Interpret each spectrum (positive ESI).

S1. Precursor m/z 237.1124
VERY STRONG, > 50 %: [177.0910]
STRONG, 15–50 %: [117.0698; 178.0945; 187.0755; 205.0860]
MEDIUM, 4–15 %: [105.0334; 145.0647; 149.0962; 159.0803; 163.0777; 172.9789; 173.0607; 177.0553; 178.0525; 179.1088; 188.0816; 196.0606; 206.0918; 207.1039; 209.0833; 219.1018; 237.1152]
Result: Ion formula C13H17O4+; adduct and structure open. Elutes at 221 s.
Annotated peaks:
  219.1018: C13H15O3+ (H2O lost)
  205.0860: C12H13O3+ (CH4O lost)
  187.0755: C12H11O2+ (CH6O2 lost)
  177.0910: C11H13O2+ (C2H4O2 lost)
  177.0553: C10H9O3+ (C3H8O lost)
  173.0607: C11H9O2+ (C2H8O2 lost)
  159.0803: C11H11O+ (C2H6O3 lost)
  149.0962: C10H13O+ (C3H4O3 lost)
  145.0647: C10H9O+ (C3H8O3 lost)
  117.0698: C9H9+ (C4H8O4 lost)
  105.0334: C7H5O+ (C6H12O3 lost)

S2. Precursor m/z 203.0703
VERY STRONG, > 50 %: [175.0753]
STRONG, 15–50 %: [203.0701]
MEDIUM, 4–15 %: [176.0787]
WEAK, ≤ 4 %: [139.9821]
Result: Ion formula probably C12H11O3+. Elutes at 206 s.
Annotated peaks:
  203.0701: precursor
  175.0753: C11H11O2+ (CO lost)

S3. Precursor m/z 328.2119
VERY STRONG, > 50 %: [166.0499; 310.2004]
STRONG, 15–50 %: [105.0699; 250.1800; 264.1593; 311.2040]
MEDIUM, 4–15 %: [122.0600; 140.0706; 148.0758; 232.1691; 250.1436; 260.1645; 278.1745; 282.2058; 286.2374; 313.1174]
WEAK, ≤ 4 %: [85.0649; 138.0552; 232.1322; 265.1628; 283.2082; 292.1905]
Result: Ion formula C17H30NO5+; adduct and structure open. Elutes at 199 s.
Annotated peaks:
  310.2004: C17H28NO4+ (H2O lost)
  282.2058: C16H28NO3+ (CH2O2 lost)
  278.1745: C16H24NO3+ (CH6O2 lost)
  264.1593: C15H22NO3+ (C2H8O2 lost)
  260.1645: C16H22NO2+ (CH8O3 lost)
  250.1800: C15H24NO2+ (C2H6O3 lost)
  250.1436: C14H20NO3+ (C3H10O2 lost)
  232.1691: C15H22NO+ (C2H8O4 lost)
  166.0499: C8H8NO3+ (C9H22O2 lost)
  148.0758: C9H10NO+ (C8H20O4 lost)
  140.0706: C7H10NO2+ (C10H20O3 lost)
  122.0600: C7H8NO+
  105.0699: C8H9+

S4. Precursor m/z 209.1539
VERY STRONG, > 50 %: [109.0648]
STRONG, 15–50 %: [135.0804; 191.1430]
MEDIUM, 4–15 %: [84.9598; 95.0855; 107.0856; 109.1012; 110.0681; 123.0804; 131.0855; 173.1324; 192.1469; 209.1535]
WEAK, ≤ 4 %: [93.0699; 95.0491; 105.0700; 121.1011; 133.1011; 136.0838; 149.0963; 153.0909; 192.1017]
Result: Likely formula C13H20O2 ([M+H]+, ion C13H21O2+). Elutes at 194 s.
Annotated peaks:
  209.1535: precursor
  191.1430: C13H19O+ (H2O lost)
  173.1324: C13H17+ (2 H2O lost)
  135.0804: C9H11O+ (C4H10O lost)
  131.0855: C10H11+ (C3H10O2 lost)
  123.0804: C8H11O+ (C5H10O lost)
  109.1012: C8H13+ (C5H8O2 lost)
  109.0648: C7H9O+ (C6H12O lost)
  107.0856: C8H11+ (C5H10O2 lost)
  95.0855: C7H11+ (C6H10O2 lost)

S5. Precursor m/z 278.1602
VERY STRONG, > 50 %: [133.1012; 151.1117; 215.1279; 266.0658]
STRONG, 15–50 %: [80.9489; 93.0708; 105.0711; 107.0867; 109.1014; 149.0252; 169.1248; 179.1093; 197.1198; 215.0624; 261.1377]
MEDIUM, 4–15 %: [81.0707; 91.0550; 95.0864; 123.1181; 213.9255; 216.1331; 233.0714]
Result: Likely formula C12H20O6 ([M+NH4]+, ion C12H24NO6+). Elutes at 197 s.
Annotated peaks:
  215.1279: C11H19O4+ (CH5NO2 lost)
  151.1117: C10H15O+ (C2H9NO5 lost)
  133.1012: C10H13+ (C2H11NO6 lost)
  109.1014: C8H13+ (C4H11NO6 lost)
  95.0864: C7H11+ (C5H13NO6 lost)
  93.0708: C7H9+ (C5H15NO6 lost)
  91.0550: C7H7+ (C5H17NO6 lost)
  81.0707: C6H9+ (C6H15NO6 lost)

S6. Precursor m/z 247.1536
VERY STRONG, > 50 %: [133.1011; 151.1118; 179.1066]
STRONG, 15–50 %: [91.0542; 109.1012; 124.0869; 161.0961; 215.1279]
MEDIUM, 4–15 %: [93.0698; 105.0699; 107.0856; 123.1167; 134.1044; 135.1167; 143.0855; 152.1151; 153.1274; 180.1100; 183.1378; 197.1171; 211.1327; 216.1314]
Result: Likely formula C12H22O5 ([M+H]+, ion C12H23O5+). Elutes at 203 s.
Candidates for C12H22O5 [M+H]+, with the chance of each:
  COC(=O)CC(O)CCCCCCCC(=O)O (in silico) 0.06
  3-hydroxydodecanedioic acid, O=C(O)CCCCCCCCC(O)CC(=O)O 0.05
  not listed 0.89
Annotated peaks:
  215.1279: C11H19O4+ (CH4O lost)
  211.1327: C12H19O3+ (2 H2O lost)
  197.1171: C11H17O3+ (CH6O2 lost)
  183.1378: C11H19O2+ (CH2O2 + H2O lost)
  179.1066: C11H15O2+ (CH8O3 lost)
  161.0961: C11H13O+ (CH10O4 lost)
  153.1274: C10H17O+ (C2H6O4 lost)
  151.1118: C10H15O+ (C2H8O4 lost)
  143.0855: C11H11+ (CH12O5 lost)
  135.1167: C10H15+ (C2H8O5 lost)
  133.1011: C10H13+ (C2H10O5 lost)
  123.1167: C9H15+ (C3H8O5 lost)
  109.1012: C8H13+ (C4H10O5 lost)
  107.0856: C8H11+ (C4H12O5 lost)
  105.0699: C8H9+ (C4H14O5 lost)
  93.0698: C7H9+ (C5H14O5 lost)
  91.0542: C7H7+ (C5H16O5 lost)

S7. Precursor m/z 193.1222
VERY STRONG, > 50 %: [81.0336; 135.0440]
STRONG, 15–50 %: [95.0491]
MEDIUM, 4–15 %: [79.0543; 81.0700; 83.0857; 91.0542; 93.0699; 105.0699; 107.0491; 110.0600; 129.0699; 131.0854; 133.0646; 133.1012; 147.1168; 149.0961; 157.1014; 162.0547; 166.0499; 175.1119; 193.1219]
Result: Ion formula C12H17O2+; adduct and structure open. Possibly formed in the source. Elutes at 229 s.
Annotated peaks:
  193.1219: precursor
  175.1119: C12H15O+ (H2O lost)
  157.1014: C12H13+ (2 H2O lost)
  149.0961: C10H13O+ (C2H4O lost)
  147.1168: C11H15+ (CH2O2 lost)
  135.0440: C8H7O2+ (C4H10 lost)
  133.1012: C10H13+ (C2H4O2 lost)
  133.0646: C9H9O+ (C3H8O lost)
  131.0854: C10H11+ (C2H6O2 lost)
  129.0699: C10H9+ (C2H8O2 lost)
  107.0491: C7H7O+ (C5H10O lost)
  105.0699: C8H9+ (C4H8O2 lost)
  95.0491: C6H7O+ (C6H10O lost)
  93.0699: C7H9+ (C5H8O2 lost)
  91.0542: C7H7+ (C5H10O2 lost)
  83.0857: C6H11+ (C6H6O2 lost)
  81.0700: C6H9+ (C6H8O2 lost)
  81.0336: C5H5O+ (C7H12O lost)
  79.0543: C6H7+ (C6H10O2 lost)

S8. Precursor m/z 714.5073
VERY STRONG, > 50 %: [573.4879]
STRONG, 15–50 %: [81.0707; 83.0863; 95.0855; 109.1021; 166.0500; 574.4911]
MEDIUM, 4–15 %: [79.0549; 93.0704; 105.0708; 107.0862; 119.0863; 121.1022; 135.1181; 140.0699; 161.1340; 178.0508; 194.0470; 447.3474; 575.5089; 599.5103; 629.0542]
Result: phosphatidylethanolamine; PE 34:3; C39H72NO8P; [M+H]+. Sum composition; the individual chains are not resolved. Elutes at 220 s.
Annotated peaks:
  573.4879: C37H65O4+ (C2H8NO4P lost)
  447.3474: C28H47O4+
  178.0508: C9H8NO3+
  166.0500: C8H8NO3+
  140.0699: C7H10NO2+
  121.1022: C9H13+
  119.0863: C9H11+
  109.1021: C8H13+
  107.0862: C8H11+
  105.0708: C8H9+
  95.0855: C7H11+
  93.0704: C7H9+
  83.0863: C6H11+
  81.0707: C6H9+
  79.0549: C6H7+

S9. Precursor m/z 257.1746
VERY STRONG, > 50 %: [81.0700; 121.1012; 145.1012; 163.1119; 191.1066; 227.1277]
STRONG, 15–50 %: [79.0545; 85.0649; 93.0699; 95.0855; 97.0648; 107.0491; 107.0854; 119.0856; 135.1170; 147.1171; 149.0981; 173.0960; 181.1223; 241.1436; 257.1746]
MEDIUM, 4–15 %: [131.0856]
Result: Ion formula C14H25O4+; adduct and structure open. Elutes at 211 s.
Annotated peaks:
  257.1746: precursor
  241.1436: C13H21O4+ (CH4 lost)
  227.1277: C12H19O4+ (C2H6 lost)
  191.1066: C12H15O2+ (C2H10O2 lost)
  181.1223: C11H17O2+ (C3H8O2 lost)
  173.0960: C12H13O+ (C2H12O3 lost)
  163.1119: C11H15O+ (C3H10O3 lost)
  147.1171: C11H15+ (C3H10O4 lost)
  145.1012: C11H13+ (C3H12O4 lost)
  135.1170: C10H15+ (C4H10O4 lost)
  131.0856: C10H11+ (C4H14O4 lost)
  121.1012: C9H13+ (C5H12O4 lost)
  119.0856: C9H11+ (C5H14O4 lost)
  107.0854: C8H11+ (C6H14O4 lost)
  107.0491: C7H7O+ (C7H18O3 lost)
  97.0648: C6H9O+ (C8H16O3 lost)
  95.0855: C7H11+ (C7H14O4 lost)
  93.0699: C7H9+ (C7H16O4 lost)
  85.0649: C5H9O+ (C9H16O3 lost)
  81.0700: C6H9+ (C8H16O4 lost)
  79.0545: C6H7+ (C8H18O4 lost)

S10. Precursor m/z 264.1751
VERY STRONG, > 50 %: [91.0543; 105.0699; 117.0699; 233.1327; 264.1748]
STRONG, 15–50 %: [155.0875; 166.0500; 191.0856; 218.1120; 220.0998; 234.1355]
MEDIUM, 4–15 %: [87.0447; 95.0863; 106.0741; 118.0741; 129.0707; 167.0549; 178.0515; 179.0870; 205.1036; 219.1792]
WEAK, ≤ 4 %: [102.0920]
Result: Ion formula C19H22N+; adduct and structure open. Elutes at 225 s.
Annotated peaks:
  264.1748: precursor
  233.1327: C18H17+ (CH5N lost)
  191.0856: C15H11+ (C4H11N lost)
  129.0707: C10H9+ (C9H13N lost)
  117.0699: C9H9+ (C10H13N lost)
  105.0699: C8H9+ (C11H13N lost)
  95.0863: C7H11+ (C12H11N lost)
  91.0543: C7H7+ (C12H15N lost)

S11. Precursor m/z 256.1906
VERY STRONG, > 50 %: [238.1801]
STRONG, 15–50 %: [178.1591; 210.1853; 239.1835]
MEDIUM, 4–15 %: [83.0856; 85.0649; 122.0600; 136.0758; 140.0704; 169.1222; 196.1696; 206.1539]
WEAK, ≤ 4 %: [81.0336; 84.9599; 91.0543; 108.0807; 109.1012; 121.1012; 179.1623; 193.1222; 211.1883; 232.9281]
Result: Likely formula C14H25NO3 ([M+H]+, ion C14H26NO3+). Elutes at 228 s.
Annotated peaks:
  238.1801: C14H24NO2+ (H2O lost)
  210.1853: C13H24NO+ (CH2O2 lost)
  206.1539: C13H20NO+ (CH6O2 lost)
  196.1696: C12H22NO+ (C2H4O2 lost)
  178.1591: C12H20N+ (C2H6O3 lost)
  169.1222: C10H17O2+ (C4H9NO lost)
  140.0704: C7H10NO2+ (C7H16O lost)
  136.0758: C8H10NO+ (C6H16O2 lost)
  122.0600: C7H8NO+ (C7H18O2 lost)
  85.0649: C5H9O+ (C9H17NO2 lost)
  83.0856: C6H11+ (C8H15NO3 lost)

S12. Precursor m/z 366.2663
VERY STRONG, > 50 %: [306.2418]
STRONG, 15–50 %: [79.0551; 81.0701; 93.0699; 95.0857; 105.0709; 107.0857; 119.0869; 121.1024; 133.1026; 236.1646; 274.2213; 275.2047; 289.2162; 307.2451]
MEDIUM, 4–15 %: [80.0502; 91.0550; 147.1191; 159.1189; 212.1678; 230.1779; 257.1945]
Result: Ion formula C21H36NO4+; adduct and structure open. Elutes at 243 s.
Annotated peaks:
  306.2418: C19H32NO2+ (C2H4O2 lost)
  289.2162: C19H29O2+ (C2H7NO2 lost)
  236.1646: C14H22NO2+ (C7H14O2 lost)
  107.0857: C8H11+
  105.0709: C8H9+
  95.0857: C7H11+
  93.0699: C7H9+
  91.0550: C7H7+
  81.0701: C6H9+
  80.0502: C5H6N+
  79.0551: C6H7+

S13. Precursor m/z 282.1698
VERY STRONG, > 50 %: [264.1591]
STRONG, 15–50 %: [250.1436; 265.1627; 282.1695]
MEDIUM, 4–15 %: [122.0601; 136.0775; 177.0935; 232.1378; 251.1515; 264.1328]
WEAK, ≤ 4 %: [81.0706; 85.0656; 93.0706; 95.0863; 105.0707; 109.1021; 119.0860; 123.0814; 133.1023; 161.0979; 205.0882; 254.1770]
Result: Ion formula C15H24NO4+; adduct and structure open. Elutes at 222 s.
Annotated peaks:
  282.1695: precursor
  264.1591: C15H22NO3+ (H2O lost)
  250.1436: C14H20NO3+ (CH4O lost)
  122.0601: C7H8NO+ (C8H16O3 lost)

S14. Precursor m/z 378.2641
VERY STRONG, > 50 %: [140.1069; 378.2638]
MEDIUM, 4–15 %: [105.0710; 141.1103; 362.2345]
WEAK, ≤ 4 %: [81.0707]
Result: Ion formula C22H36NO4+; adduct and structure open. Elutes at 230 s.
Annotated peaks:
  378.2638: precursor
  362.2345: C21H32NO4+ (CH4 lost)
  140.1069: C8H14NO+

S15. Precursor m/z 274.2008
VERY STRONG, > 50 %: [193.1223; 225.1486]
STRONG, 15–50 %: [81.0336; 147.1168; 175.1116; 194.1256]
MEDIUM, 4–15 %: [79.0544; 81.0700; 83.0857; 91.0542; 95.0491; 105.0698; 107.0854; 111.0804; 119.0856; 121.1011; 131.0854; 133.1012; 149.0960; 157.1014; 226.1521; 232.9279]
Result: Likely formula C14H24O4 ([M+NH4]+, ion C14H28NO4+). Elutes at 230 s.
Candidates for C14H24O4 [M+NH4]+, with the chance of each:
  methyl 7-(2-methoxy-5-oxocyclopentyl)heptanoate, COC(=O)CCCCCCC1C(=O)CCC1OC 0.21
  dimethyl (E)-dodec-2-enedioate, COC(=O)C=CCCCCCCCCC(=O)OC 0.09
  not listed 0.70
Annotated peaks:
  225.1486: C13H21O3+ (CH7NO lost)
  193.1223: C12H17O2+ (C2H11NO2 lost)
  175.1116: C12H15O+ (C2H13NO3 lost)
  157.1014: C12H13+ (C2H15NO4 lost)
  149.0960: C10H13O+ (C4H15NO3 lost)
  147.1168: C11H15+ (C3H13NO4 lost)
  133.1012: C10H13+ (C4H15NO4 lost)
  131.0854: C10H11+ (C4H17NO4 lost)
  121.1011: C9H13+ (C5H15NO4 lost)
  119.0856: C9H11+ (C5H17NO4 lost)
  111.0804: C7H11O+ (C7H17NO3 lost)
  107.0854: C8H11+ (C6H17NO4 lost)
  105.0698: C8H9+ (C6H19NO4 lost)
  95.0491: C6H7O+ (C8H21NO3 lost)
  91.0542: C7H7+ (C7H21NO4 lost)
  83.0857: C6H11+ (C8H17NO4 lost)
  81.0700: C6H9+ (C8H19NO4 lost)
  81.0336: C5H5O+ (C9H23NO3 lost)
  79.0544: C6H7+ (C8H21NO4 lost)

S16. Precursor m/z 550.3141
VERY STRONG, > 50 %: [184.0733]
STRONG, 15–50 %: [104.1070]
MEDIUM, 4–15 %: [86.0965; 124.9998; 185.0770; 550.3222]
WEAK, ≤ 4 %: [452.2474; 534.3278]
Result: Ion formula C26H49NO9P+; adduct and structure open. Class: Glycerophospholipids. Elutes at 226 s.
Annotated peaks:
  184.0733: C5H15NO4P+
  124.9998: C2H6O4P+
  104.1070: C5H14NO+
  86.0965: C5H12N+

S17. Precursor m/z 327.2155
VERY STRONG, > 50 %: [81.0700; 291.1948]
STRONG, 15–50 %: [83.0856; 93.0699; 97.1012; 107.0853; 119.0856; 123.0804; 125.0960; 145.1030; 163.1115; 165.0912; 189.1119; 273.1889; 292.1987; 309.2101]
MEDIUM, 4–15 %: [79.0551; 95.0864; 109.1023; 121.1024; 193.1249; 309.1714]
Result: Likely formula C18H30O5 ([M+H]+, ion C18H31O5+). Elutes at 236 s.
Annotated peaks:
  291.1948: C18H27O3+ (2 H2O lost)
  189.1119: C9H17O4+ (C9H14O lost)
  165.0912: C10H13O2+ (C8H18O3 lost)
  163.1115: C11H15O+ (C7H16O4 lost)
  125.0960: C8H13O+
  123.0804: C8H11O+
  119.0856: C9H11+
  107.0853: C8H11+
  97.1012: C7H13+
  95.0864: C7H11+
  93.0699: C7H9+
  83.0856: C6H11+
  81.0700: C6H9+
  79.0551: C6H7+

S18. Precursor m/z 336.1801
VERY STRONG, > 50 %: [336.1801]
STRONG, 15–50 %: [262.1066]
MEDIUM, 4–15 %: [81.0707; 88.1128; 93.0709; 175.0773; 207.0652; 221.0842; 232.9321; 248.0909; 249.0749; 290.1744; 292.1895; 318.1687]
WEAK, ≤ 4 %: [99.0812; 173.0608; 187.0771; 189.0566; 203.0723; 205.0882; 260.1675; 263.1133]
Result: Likely formula C18H25NO5 ([M+H]+, ion C18H26NO5+). Elutes at 239 s.
Annotated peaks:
  336.1801: precursor
  318.1687: C18H24NO4+ (H2O lost)
  292.1895: C17H26NO3+ (CO2 lost)
  290.1744: C17H24NO3+ (CH2O2 lost)
  262.1066: C14H16NO4+ (C4H10O lost)
  249.0749: C13H13O5+ (C5H13N lost)
  248.0909: C13H14NO4+ (C5H12O lost)
  221.0842: C15H11NO+•
  207.0652: C11H11O4+ (C7H15NO lost)
  205.0882: C15H11N+•
  203.0723: C15H9N+•
  173.0608: C11H9O2+ (C7H17NO3 lost)
  99.0812: C6H11O+
  88.1128: C5H14N+
  81.0707: C6H9+

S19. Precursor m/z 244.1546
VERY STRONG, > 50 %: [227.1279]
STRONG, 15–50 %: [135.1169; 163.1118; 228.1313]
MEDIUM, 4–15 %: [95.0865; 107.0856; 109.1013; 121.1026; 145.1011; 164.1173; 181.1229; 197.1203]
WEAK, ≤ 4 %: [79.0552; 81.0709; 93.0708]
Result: Ion formula C12H22NO4+; adduct and structure open. Elutes at 202 s.
Annotated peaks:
  227.1279: C12H19O4+ (NH3 lost)
  181.1229: C11H17O2+ (CH5NO2 lost)
  163.1118: C11H15O+ (CH7NO3 lost)
  145.1011: C11H13+ (CH9NO4 lost)
  135.1169: C10H15+ (C2H7NO4 lost)
  109.1013: C8H13+ (C4H9NO4 lost)
  107.0856: C8H11+ (C4H11NO4 lost)
  95.0865: C7H11+ (C5H11NO4 lost)

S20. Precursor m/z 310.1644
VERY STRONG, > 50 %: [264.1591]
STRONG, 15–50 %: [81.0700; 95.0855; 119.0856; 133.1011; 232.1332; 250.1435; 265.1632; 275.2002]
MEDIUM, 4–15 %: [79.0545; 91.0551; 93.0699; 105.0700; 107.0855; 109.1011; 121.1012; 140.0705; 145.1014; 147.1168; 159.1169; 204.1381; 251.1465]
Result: Ion formula C16H24NO5+; adduct and structure open. Elutes at 215 s.
Annotated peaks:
  264.1591: C15H22NO3+ (CH2O2 lost)
  250.1435: C14H20NO3+ (C2H4O2 lost)
  232.1332: C14H18NO2+ (C2H6O3 lost)
  204.1381: C13H18NO+ (C3H6O4 lost)
  159.1169: C12H15+ (C4H9NO5 lost)
  147.1168: C11H15+ (C5H9NO5 lost)
  145.1014: C11H13+ (C5H11NO5 lost)
  140.0705: C7H10NO2+ (C9H14O3 lost)
  133.1011: C10H13+ (C6H11NO5 lost)
  121.1012: C9H13+ (C7H11NO5 lost)
  119.0856: C9H11+ (C7H13NO5 lost)
  109.1011: C8H13+
  107.0855: C8H11+
  105.0700: C8H9+
  95.0855: C7H11+
  93.0699: C7H9+
  91.0551: C7H7+
  81.0700: C6H9+
  79.0545: C6H7+

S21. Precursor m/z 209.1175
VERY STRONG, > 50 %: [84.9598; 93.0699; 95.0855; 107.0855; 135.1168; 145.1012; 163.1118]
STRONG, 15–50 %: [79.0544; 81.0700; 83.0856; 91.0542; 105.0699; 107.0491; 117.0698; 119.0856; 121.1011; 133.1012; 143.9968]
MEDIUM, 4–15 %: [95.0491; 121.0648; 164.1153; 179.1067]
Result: Ion formula C12H17O3+; adduct and structure open. Elutes at 202 s.
Annotated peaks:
  179.1067: C11H15O2+ (CH2O lost)
  163.1118: C11H15O+ (CH2O2 lost)
  145.1012: C11H13+ (CH2O2 + H2O lost)
  135.1168: C10H15+ (C2H2O3 lost)
  133.1012: C10H13+ (C2H4O3 lost)
  121.1011: C9H13+ (C3H4O3 lost)
  121.0648: C8H9O+ (C4H8O2 lost)
  119.0856: C9H11+ (C3H6O3 lost)
  117.0698: C9H9+ (C3H8O3 lost)
  107.0855: C8H11+ (C4H6O3 lost)
  107.0491: C7H7O+ (C5H10O2 lost)
  105.0699: C8H9+ (C4H8O3 lost)
  95.0855: C7H11+ (C5H6O3 lost)
  95.0491: C6H7O+ (C6H10O2 lost)
  93.0699: C7H9+ (C5H8O3 lost)
  91.0542: C7H7+ (C5H10O3 lost)
  83.0856: C6H11+ (C6H6O3 lost)
  81.0700: C6H9+ (C6H8O3 lost)
  79.0544: C6H7+ (C6H10O3 lost)

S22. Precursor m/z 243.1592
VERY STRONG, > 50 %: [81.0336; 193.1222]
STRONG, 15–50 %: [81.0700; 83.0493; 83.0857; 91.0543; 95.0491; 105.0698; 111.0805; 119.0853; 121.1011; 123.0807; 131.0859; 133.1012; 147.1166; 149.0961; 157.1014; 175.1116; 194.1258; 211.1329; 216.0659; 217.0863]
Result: Likely formula C13H22O4 ([M+H]+, ion C13H23O4+). Elutes at 219 s.
Annotated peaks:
  211.1329: C12H19O3+ (CH4O lost)
  193.1222: C12H17O2+ (CH6O2 lost)
  175.1116: C12H15O+ (CH8O3 lost)
  157.1014: C12H13+ (CH10O4 lost)
  149.0961: C10H13O+ (C3H10O3 lost)
  147.1166: C11H15+ (C2H8O4 lost)
  133.1012: C10H13+ (C3H10O4 lost)
  131.0859: C10H11+ (C3H12O4 lost)
  123.0807: C8H11O+ (C5H12O3 lost)
  121.1011: C9H13+ (C4H10O4 lost)
  119.0853: C9H11+ (C4H12O4 lost)
  111.0805: C7H11O+ (C6H12O3 lost)
  105.0698: C8H9+ (C5H14O4 lost)
  95.0491: C6H7O+ (C7H16O3 lost)
  91.0543: C7H7+ (C6H16O4 lost)
  83.0857: C6H11+ (C7H12O4 lost)
  83.0493: C5H7O+ (C8H16O3 lost)
  81.0700: C6H9+ (C7H14O4 lost)
  81.0336: C5H5O+ (C8H18O3 lost)

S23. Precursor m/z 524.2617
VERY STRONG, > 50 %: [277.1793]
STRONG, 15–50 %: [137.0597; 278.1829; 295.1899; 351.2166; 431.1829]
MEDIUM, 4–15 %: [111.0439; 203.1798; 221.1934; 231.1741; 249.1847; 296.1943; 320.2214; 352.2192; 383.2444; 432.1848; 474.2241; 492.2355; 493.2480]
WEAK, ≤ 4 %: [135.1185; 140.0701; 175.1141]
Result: Unknown. Elutes at 236 s.

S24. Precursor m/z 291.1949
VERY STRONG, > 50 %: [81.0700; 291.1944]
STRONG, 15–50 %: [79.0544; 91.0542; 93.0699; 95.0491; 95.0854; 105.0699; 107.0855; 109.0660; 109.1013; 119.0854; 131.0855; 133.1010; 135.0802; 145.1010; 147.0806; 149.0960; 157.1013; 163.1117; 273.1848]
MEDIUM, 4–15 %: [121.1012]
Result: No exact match. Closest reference: FA 18:2;O3 ([M+H-2H2O]+ 293.2111), shifted by -2.0157 (-H2). 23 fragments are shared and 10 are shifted. That gives C18H27O3+. The formula is firmer than the structure. Elutes at 236 s.
Annotated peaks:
  291.1944: precursor
  273.1848: C18H25O2+ (H2O lost)
  163.1117: C11H15O+ (C7H12O2 lost)
  157.1013: C12H13+ (C6H14O3 lost)
  149.0960: C10H13O+ (C8H14O2 lost)
  147.0806: C10H11O+ (C8H16O2 lost)
  145.1010: C11H13+ (C7H14O3 lost)
  135.0802: C9H11O+ (C9H16O2 lost)
  133.1010: C10H13+ (C8H14O3 lost)
  131.0855: C10H11+ (C8H16O3 lost)
  121.1012: C9H13+ (C9H14O3 lost)
  119.0854: C9H11+ (C9H16O3 lost)
  109.1013: C8H13+ (C10H14O3 lost)
  107.0855: C8H11+ (C10H16O3 lost)
  105.0699: C8H9+ (C10H18O3 lost)
  95.0854: C7H11+ (C11H16O3 lost)
  95.0491: C6H7O+ (C12H20O2 lost)
  93.0699: C7H9+ (C11H18O3 lost)
  91.0542: C7H7+
  81.0700: C6H9+
  79.0544: C6H7+

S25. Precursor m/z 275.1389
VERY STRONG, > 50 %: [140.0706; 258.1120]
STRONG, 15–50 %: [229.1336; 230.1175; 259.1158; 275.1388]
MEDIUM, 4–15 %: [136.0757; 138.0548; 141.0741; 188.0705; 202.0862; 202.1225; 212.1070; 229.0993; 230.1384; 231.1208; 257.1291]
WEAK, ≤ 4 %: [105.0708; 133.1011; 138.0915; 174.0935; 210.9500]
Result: Ion formula C15H19N2O3+; adduct and structure open. Elutes at 219 s.
Annotated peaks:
  275.1388: precursor
  258.1120: C15H16NO3+ (NH3 lost)
  257.1291: C15H17N2O2+ (H2O lost)
  230.1175: C14H16NO2+ (CH3NO lost)
  229.1336: C14H17N2O+ (CH2O2 lost)
  212.1070: C14H14NO+ (CH5NO2 lost)
  202.1225: C13H16NO+ (C2H3NO2 lost)
  202.0862: C12H12NO2+ (C3H7NO lost)
  188.0705: C11H10NO2+ (C4H9NO lost)
  140.0706: C7H10NO2+ (C8H9NO lost)
  138.0548: C7H8NO2+ (C8H11NO lost)
  136.0757: C8H10NO+ (C7H9NO2 lost)

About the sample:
Sample origin: Zea mays with Bacillus subtilis
Instrument: Q-Exactive
Preparation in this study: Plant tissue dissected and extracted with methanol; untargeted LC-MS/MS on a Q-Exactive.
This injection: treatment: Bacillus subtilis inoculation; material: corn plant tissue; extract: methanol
Project: Corn-Bacillus Interaction V
